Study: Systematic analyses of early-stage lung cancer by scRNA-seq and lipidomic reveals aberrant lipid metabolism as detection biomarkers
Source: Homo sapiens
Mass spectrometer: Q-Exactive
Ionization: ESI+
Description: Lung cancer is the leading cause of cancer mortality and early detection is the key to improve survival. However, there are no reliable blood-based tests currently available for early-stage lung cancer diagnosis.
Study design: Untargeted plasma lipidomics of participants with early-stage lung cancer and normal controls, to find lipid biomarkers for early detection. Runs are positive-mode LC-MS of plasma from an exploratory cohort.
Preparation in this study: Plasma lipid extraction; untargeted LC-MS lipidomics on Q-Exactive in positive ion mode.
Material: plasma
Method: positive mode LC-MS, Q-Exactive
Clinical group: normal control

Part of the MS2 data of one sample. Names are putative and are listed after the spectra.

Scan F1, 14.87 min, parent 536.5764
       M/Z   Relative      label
   57.0708          4    C4H9+
   71.0862          3   C5H11+
   74.0607          1
   85.1017          1   C6H13+
   88.0762          4 C4H10NO+
   88.1128         17  C5H14N+
   89.1159          4
   91.9289          1
   97.1020          1
  102.0918          1 C5H12NO+
  116.1077          1 C6H14NO+
  232.1035          1
  255.0887          1
  270.3123          1
  273.9509          1
  284.2960         12 C18H38NO+
  285.2992          1
  309.3365          1
  360.0134          1
  524.1013          1
  536.5777        100 C36H74NO+ precursor
Scan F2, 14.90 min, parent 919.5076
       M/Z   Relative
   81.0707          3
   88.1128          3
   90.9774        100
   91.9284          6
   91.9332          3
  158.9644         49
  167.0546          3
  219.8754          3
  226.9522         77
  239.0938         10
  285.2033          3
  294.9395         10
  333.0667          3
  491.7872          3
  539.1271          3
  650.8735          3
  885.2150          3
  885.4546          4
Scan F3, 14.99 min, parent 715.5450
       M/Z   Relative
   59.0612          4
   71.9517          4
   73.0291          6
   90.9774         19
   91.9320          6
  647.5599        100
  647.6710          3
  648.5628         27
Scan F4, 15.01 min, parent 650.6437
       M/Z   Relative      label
   59.0612          3
   67.0551          3
   81.0707          2
   82.0660         10   C5H8N+
   91.9328          3
   95.0860          4
  252.2693          9 C17H34N+
  264.2691        100 C18H34N+
  265.2730         12
  282.2801         11 C18H36NO+
  614.6226          4
  632.6357         24 C42H82NO2+
  633.6413          7
Scan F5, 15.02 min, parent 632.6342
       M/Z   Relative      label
   56.0503          3
   82.0658          7   C5H8N+
   91.9317          3
  252.2691          8 C17H34N+
  264.2690        100 C18H34N+
  265.2721         11
  282.2787         11
  540.6782          2
  614.6212          2
  632.6345         20 C42H82NO2+ precursor
Scan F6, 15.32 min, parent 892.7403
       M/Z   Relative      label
   67.0552         65    C5H7+
   69.0707         23    C5H9+
   79.0549         45    C6H7+
   81.0707         66    C6H9+
   83.0862          8   C6H11+
   91.0550         25    C7H7+
   91.9313         48
   93.0708         50    C7H9+
   95.0863         63   C7H11+
  105.0704         12    C8H9+
  107.0861         29   C8H11+
  109.1019         31   C8H13+
  119.0858         21   C9H11+
  121.1017         32   C9H13+
  131.0860          8  C10H11+
  133.1020         10  C10H13+
  135.1168         19  C10H15+
  147.1172         12  C11H15+
  149.1329          7  C11H17+
  159.1174          8  C12H15+
  161.1331          6  C12H17+
  175.1490          7  C13H19+
  261.2230         10 C18H29O+
  367.3386          6  C27H43+
  595.4752         40 C39H63O4+
  597.4901        100 C39H65O4+
  598.4925         29
  875.7050          8
Scan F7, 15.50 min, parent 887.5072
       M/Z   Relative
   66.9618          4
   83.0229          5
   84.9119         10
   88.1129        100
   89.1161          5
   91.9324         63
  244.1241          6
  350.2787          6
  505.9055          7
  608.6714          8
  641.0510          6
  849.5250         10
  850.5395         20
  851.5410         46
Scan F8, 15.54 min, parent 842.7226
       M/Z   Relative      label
   59.0613        100
   67.0551         46    C5H7+
   69.0706         19    C5H9+
   79.0548         18    C6H7+
   81.0707         52    C6H9+
   83.0863         14   C6H11+
   91.0547          6    C7H7+
   91.9327         13
   93.0706         23    C7H9+
   95.0863         46   C7H11+
   97.1018          7   C7H13+
  105.0704          7    C8H9+
  107.0860         17   C8H11+
  109.1018         18   C8H13+
  121.1016         24   C9H13+
  135.1173         15  C10H15+
  145.1012          6  C11H13+
  331.2247         16
  439.1523         11
  441.1544         12
  545.4594         33 C35H61O4+
  546.4625          7
  547.4731         20 C35H63O4+
  571.4718         17
  573.4897          6 C37H65O4+
  597.4877         14 C39H65O4+
  599.5043         14 C39H67O4+
  697.5420          7
Scan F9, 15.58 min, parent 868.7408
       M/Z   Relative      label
   67.0551         69    C5H7+
   69.0708         39    C5H9+
   79.0550         42    C6H7+
   81.0707        100    C6H9+
   83.0863         34   C6H11+
   91.0549         22    C7H7+
   93.0706         50    C7H9+
   95.0863         92   C7H11+
   97.1018         20   C7H13+
  105.0705         23    C8H9+
  107.0861         41   C8H11+
  109.1017         42   C8H13+
  119.0863         17   C9H11+
  121.1016         39   C9H13+
  123.1171         23   C9H15+
  133.1016         27  C10H13+
  135.1172         34  C10H15+
  159.1169         29  C12H15+
  161.1329         18  C12H17+
  363.2512         44
  367.3369         38  C27H43+
  399.3631         89 C28H47O+
  400.3671         26
  571.4727         72 C37H63O4+
  572.4749         17
  573.4888         50 C37H65O4+
  597.4875         44 C39H65O4+
  833.5601         49
Scan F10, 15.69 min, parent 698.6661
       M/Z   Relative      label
   57.0345          2
   57.0708         27    C4H9+
   59.0613          4
   67.0551          9    C5H7+
   69.0707          8    C5H9+
   71.0864         33   C5H11+
   81.0707         16    C6H9+
   83.0863         10   C6H11+
   85.1019         24   C6H13+
   91.9293          8
   95.0863         22   C7H11+
   97.1018         15   C7H13+
  109.1019         15   C8H13+
  111.1172          7   C8H15+
  123.1175          9   C9H15+
  137.1334          2
  341.3055         30 C21H41O3+
  341.3450          3
  342.3097          3
  397.3687         30 C25H49O3+
  398.3755          2
  498.9612          2
  663.6292        100 C43H83O4+
  664.6353         31
Scan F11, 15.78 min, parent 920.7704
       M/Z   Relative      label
   67.0551         77    C5H7+
   69.0707         24    C5H9+
   79.0551         44    C6H7+
   81.0707         92    C6H9+
   83.0862         19   C6H11+
   91.0550         49    C7H7+
   93.0706         46    C7H9+
   95.0863         79   C7H11+
  105.0705         38    C8H9+
  107.0862         25   C8H11+
  109.1019         30   C8H13+
  117.0702         19    C9H9+
  119.0860         32   C9H11+
  121.1017         26   C9H13+
  123.1171         14   C9H15+
  131.0859         20  C10H11+
  133.1015         29  C10H13+
  135.1174         20  C10H15+
  147.1171         12  C11H15+
  161.1329         15  C12H17+
  203.1798         22  C15H23+
  269.2264         11  C20H29+
  287.2370         17 C20H31O+
  337.2738         24 C21H37O3+
  599.5050        100 C39H67O4+
  600.5067         28
  623.5053         48 C41H67O4+
  624.5051         13 C40H66NO4+
Scan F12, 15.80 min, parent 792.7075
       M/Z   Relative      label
   55.0551          8    C4H7+
   57.0707         32    C4H9+
   59.0611         32
   67.0550         44    C5H7+
   69.0707         32    C5H9+
   71.0864         47   C5H11+
   81.0707         96    C6H9+
   83.0860         36   C6H11+
   85.1019         26   C6H13+
   93.0703         23    C7H9+
   95.0862        100   C7H11+
   97.1019         23   C7H13+
  107.0859          9   C8H11+
  109.1018         37   C8H13+
  121.1015         22   C9H13+
  123.1170         20   C9H15+
  135.1172         10  C10H15+
  493.4239         57
  495.4423         72 C31H59O4+
  496.4450          9
  519.4420         54 C33H59O4+
  520.4453          9
  521.4585         48 C33H61O4+
  547.4741         62 C35H63O4+
  549.4873         11
  575.5052         49 C37H67O4+
  576.5048          9 C36H66NO4+
  603.5386         10 C39H71O4+
Scan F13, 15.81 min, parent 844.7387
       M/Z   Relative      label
   59.0613         35
   67.0551         57    C5H7+
   69.0708         38    C5H9+
   71.0864         12   C5H11+
   79.0551         17    C6H7+
   81.0707         79    C6H9+
   83.0864         29   C6H11+
   85.1020          8   C6H13+
   88.1128         21
   91.9315         12
   93.0706         25    C7H9+
   95.0862         66   C7H11+
   97.1020         22   C7H13+
  107.0862         16   C8H11+
  109.1018         31   C8H13+
  111.1173          8   C8H15+
  121.1017         27   C9H13+
  123.1173         15   C9H15+
  133.1018          8  C10H13+
  135.1174         17  C10H15+
  149.1331          8  C11H17+
  237.2216          8 C16H29O+
  263.2369         10 C18H31O+
  547.4736        100 C35H63O4+
  548.4776         20
  573.4894         78 C37H65O4+
  574.4926         23
  599.5041         23 C39H67O4+
Scan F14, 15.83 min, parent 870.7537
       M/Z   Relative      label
   67.0551         63    C5H7+
   69.0707         32    C5H9+
   79.0551         19    C6H7+
   81.0707         81    C6H9+
   83.0863         25   C6H11+
   91.0549         12    C7H7+
   93.0706         28    C7H9+
   95.0862         71   C7H11+
   97.1019         16   C7H13+
  105.0705         11    C8H9+
  107.0861         20   C8H11+
  109.1018         31   C8H13+
  119.0860         10   C9H11+
  121.1016         22   C9H13+
  123.1174         17   C9H15+
  133.1015         15  C10H13+
  135.1172         19  C10H15+
  137.1330          9  C10H17+
  149.1329          9  C11H17+
  159.1172         15  C12H15+
  263.2375         10 C18H31O+
  367.3366         23  C27H43+
  399.3628         23 C28H47O+
  403.3133         12
  573.4891        100 C37H65O4+
  574.4926         25
  599.5048         56 C39H67O4+
  600.5092         13
Scan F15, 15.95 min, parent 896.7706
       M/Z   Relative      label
   67.0551         51    C5H7+
   69.0708         20    C5H9+
   79.0551         20    C6H7+
   81.0707         63    C6H9+
   83.0863         15   C6H11+
   91.0551         12    C7H7+
   91.9323          6
   93.0706         27    C7H9+
   95.0863         51   C7H11+
   97.1019          8   C7H13+
  105.0706          9    C8H9+
  107.0862         17   C8H11+
  109.1018         23   C8H13+
  119.0860          8   C9H11+
  121.1017         16   C9H13+
  123.1173         11   C9H15+
  133.1014         10  C10H13+
  135.1172         13  C10H15+
  147.1171          8  C11H15+
  161.1330          6  C12H17+
  263.2379          6 C18H31O+
  597.4893         32 C39H65O4+
  598.4921         10
  599.5054        100 C39H67O4+
  600.5084         26
  601.5211         36 C39H69O4+
  602.5229         10
  879.7461         12 C57H99O6+
Scan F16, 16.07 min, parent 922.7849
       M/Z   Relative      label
   67.0551         86    C5H7+
   69.0708         39    C5H9+
   79.0551         41    C6H7+
   81.0707        100    C6H9+
   83.0863         27   C6H11+
   91.0550         55    C7H7+
   93.0706         49    C7H9+
   95.0862         86   C7H11+
   97.1019         21   C7H13+
  105.0705         35    C8H9+
  107.0862         29   C8H11+
  109.1018         41   C8H13+
  117.0704         22    C9H9+
  119.0860         37   C9H11+
  121.1017         34   C9H13+
  123.1175         18   C9H15+
  131.0860         28  C10H11+
  133.1017         29  C10H13+
  135.1171         23  C10H15+
  145.1014         18  C11H13+
  203.1800         18  C15H23+
  575.5046         54 C37H67O4+
  601.5205         69 C39H69O4+
  602.5235         24
  623.5068         23 C41H67O4+
  625.5203         56 C41H69O4+
  626.5224         19
  649.5208         38 C43H69O4+
Scan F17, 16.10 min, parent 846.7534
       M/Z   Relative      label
   59.0613         37
   67.0551         58    C5H7+
   69.0708         55    C5H9+
   71.0865         20   C5H11+
   79.0551         20    C6H7+
   81.0707         74    C6H9+
   83.0863         38   C6H11+
   85.1020         13   C6H13+
   91.9296         12
   93.0706         25    C7H9+
   95.0863         69   C7H11+
   97.1019         27   C7H13+
  107.0861         13   C8H11+
  109.1018         32   C8H13+
  111.1173         10   C8H15+
  121.1017         26   C9H13+
  123.1172         17   C9H15+
  135.1173         25  C10H15+
  149.1326         10  C11H17+
  237.2220          8 C16H29O+
  547.4742         79 C35H63O4+
  548.4783         19
  549.4896         41 C35H65O4+
  550.4908          9
  573.4891         21 C37H65O4+
  575.5049        100 C37H67O4+
  576.5081         29
  601.5221         17 C39H69O4+
Scan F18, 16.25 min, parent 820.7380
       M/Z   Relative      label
   57.0709         42    C4H9+
   67.0552         60    C5H7+
   69.0708         41    C5H9+
   71.0864         53   C5H11+
   79.0550         14    C6H7+
   81.0707         73    C6H9+
   83.0864         37   C6H11+
   85.1020         34   C6H13+
   91.9330         14
   93.0706         20    C7H9+
   95.0863         77   C7H11+
   97.1019         24   C7H13+
  107.0860         13   C8H11+
  109.1018         44   C8H13+
  121.1017         30   C9H13+
  123.1172         24   C9H15+
  135.1173         20  C10H15+
  313.2744         12 C19H37O3+
  521.4587         23 C33H61O4+
  523.4739         76 C33H63O4+
  524.4744         19
  547.4725        100 C35H63O4+
  548.4760         21
  549.4894         66 C35H65O4+
  550.4916         21
  575.5047         67 C37H67O4+
  576.5058         16
  577.5175         16
Scan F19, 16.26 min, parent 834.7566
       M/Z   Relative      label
   59.0613         29
   67.0552         60    C5H7+
   69.0708         53    C5H9+
   71.0864         38   C5H11+
   79.0551         16    C6H7+
   81.0707         93    C6H9+
   83.0864         57   C6H11+
   85.1020         23   C6H13+
   91.9304         40
   93.0707         18    C7H9+
   95.0863        100   C7H11+
   97.1018         30   C7H13+
  107.0865          9   C8H11+
  109.1019         49   C8H13+
  111.1177          9   C8H15+
  121.1020         29   C9H13+
  123.1175         25   C9H15+
  135.1172         22  C10H15+
  535.4760         65 C34H63O4+
  536.4758         17
  537.4886         54 C34H65O4+
  549.4916         39 C35H65O4+
  561.4879         62 C36H65O4+
  562.4886          9
  563.5044         55 C36H67O4+
  575.5060         63 C37H67O4+
  576.5073         20
  589.5206         24 C38H69O4+
Scan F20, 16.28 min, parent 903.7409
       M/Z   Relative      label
   67.0552          9    C5H7+
   69.0708          6    C5H9+
   71.0863          1   C5H11+
   79.0550          3    C6H7+
   81.0707         12    C6H9+
   83.0863          4   C6H11+
   85.1020          2   C6H13+
   88.1128          2
   91.0549          2    C7H7+
   93.0708          5    C7H9+
   95.0862         11   C7H11+
   97.1018          3   C7H13+
  105.0707          2    C8H9+
  107.0862          3   C8H11+
  109.1020          4   C8H13+
  121.1017          4   C9H13+
  123.1171          3   C9H15+
  135.1176          3  C10H15+
  149.1332          1  C11H17+
  263.2371          1
  599.5065          3
  600.5121          1
  601.5220          4
  602.5228          2
  603.5345          2
  621.4835          4
  623.5076          4
  903.7433        100 C57H100NaO6+ precursor
Scan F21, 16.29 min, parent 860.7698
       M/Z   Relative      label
   67.0552         68    C5H7+
   69.0708         55    C5H9+
   71.0864         28   C5H11+
   79.0551         16    C6H7+
   81.0708         91    C6H9+
   83.0864         46   C6H11+
   85.1019         11   C6H13+
   91.9298         16
   93.0708         27    C7H9+
   95.0863        100   C7H11+
   97.1020         28   C7H13+
  107.0861         15   C8H11+
  109.1018         39   C8H13+
  111.1174         11   C8H15+
  121.1016         32   C9H13+
  123.1174         21   C9H15+
  135.1172         20  C10H15+
  137.1326         11  C10H17+
  149.1330         10  C11H17+
  561.4899         71 C36H65O4+
  562.4957         17
  563.5046         80 C36H67O4+
  564.5083         19
  575.5057         45 C37H67O4+
  587.5037         27 C38H67O4+
  589.5222         36 C38H69O4+
  601.5209         47 C39H69O4+
  602.5225         12
Scan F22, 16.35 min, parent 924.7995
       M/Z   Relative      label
   67.0551         87    C5H7+
   69.0708         41    C5H9+
   71.0864         27   C5H11+
   79.0551         54    C6H7+
   81.0707         90    C6H9+
   83.0864         42   C6H11+
   91.0550         52    C7H7+
   93.0706         54    C7H9+
   95.0863        100   C7H11+
   97.1019         26   C7H13+
  105.0706         35    C8H9+
  107.0862         27   C8H11+
  109.1018         50   C8H13+
  117.0703         21    C9H9+
  119.0861         32   C9H11+
  121.1016         42   C9H13+
  131.0859         32  C10H11+
  133.1016         25  C10H13+
  135.1171         27  C10H15+
  313.2536         22 C22H33O+
  575.5046         44 C37H67O4+
  577.5198         62 C37H69O4+
  578.5233         20
  603.5360         40 C39H71O4+
  625.5207         67 C41H69O4+
  627.5344         28
  651.5361         75 C43H71O4+
  652.5382         21

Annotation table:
F1 (536.5764): C36H74NO+; most likely C36H73NO as [M+H]+. No structure assigned.
Ranked candidates for C36H73NO [M+H]+: N-octadecyloctadecanamide, CCCCCCCCCCCCCCCCCCNC(=O)CCCCCCCCCCCCCCCCC (0.45) | CCCCCCCCCCCCCCCCCCCCCCCCCCCCCCC(=O)NCCCCC (in silico) (0.03) | other (0.52)
F2 (919.5076): Unknown.
F3 (715.5450): Unknown.
F4 (650.6437): Fragments are those of a ceramide. Mass fits Cer 18:1;O2/24:0, C42H83NO3, as [M+H]+. Double-bond positions are not determined.
F5 (632.6342): Ion formula C42H82NO2+; adduct and structure open.
F6 (892.7403): Level 3: TG 54:8 | C57H94O6 | [M+NH4]+.
F7 (887.5072): No confident match or formula.
F8 (842.7226): Level 3: TG 50:5 | C53H92O6 | [M+NH4]+.
F9 (868.7408): Ion formula C55H98NO6+; adduct and structure open.
F10 (698.6661): Head-group and chain ions give diacylglycerol: DG 18:0_22:0, C43H84O5, [M+NH4]+. The spectrum gives chain length, not branching or attachment site.
F11 (920.7704): [M+NH4]+ of TG 56:8, C59H98O6 (rule-based lipid annotation).
F12 (792.7075): triacylglycerol; TG 46:2; C49H90O6; [M+NH4]+.
F13 (844.7387): Ion formula C53H98NO6+; adduct and structure open. Likely class: Glycerolipids.
F14 (870.7537): Lipid: TG 52:5 (C55H96O6, [M+NH4]+). Sum composition; the individual chains are not resolved.
F15 (896.7706): Level 3: TG 54:6 | C57H98O6 | [M+NH4]+. Only the total of carbons and double bonds is known.
F16 (922.7849): Level 3: TG 56:7 | C59H100O6 | [M+NH4]+. Only the total of carbons and double bonds is known.
F17 (846.7534): Lipid: TG 50:3 (C53H96O6, [M+NH4]+).
F18 (820.7380): triacylglycerol; TG 48:2; C51H94O6; [M+NH4]+.
F19 (834.7566): [M+NH4]+ of TG 49:2, C52H96O6 (rule-based lipid annotation).
F20 (903.7409): C57H100NaO6+; most likely C57H100O6 as [M+Na]+. No structure assigned. Likely class: Glycerolipids.
F21 (860.7698): Level 3: TG 51:3 | C54H98O6 | [M+NH4]+.
F22 (924.7995): Lipid: TG 56:6 (C59H102O6, [M+NH4]+).
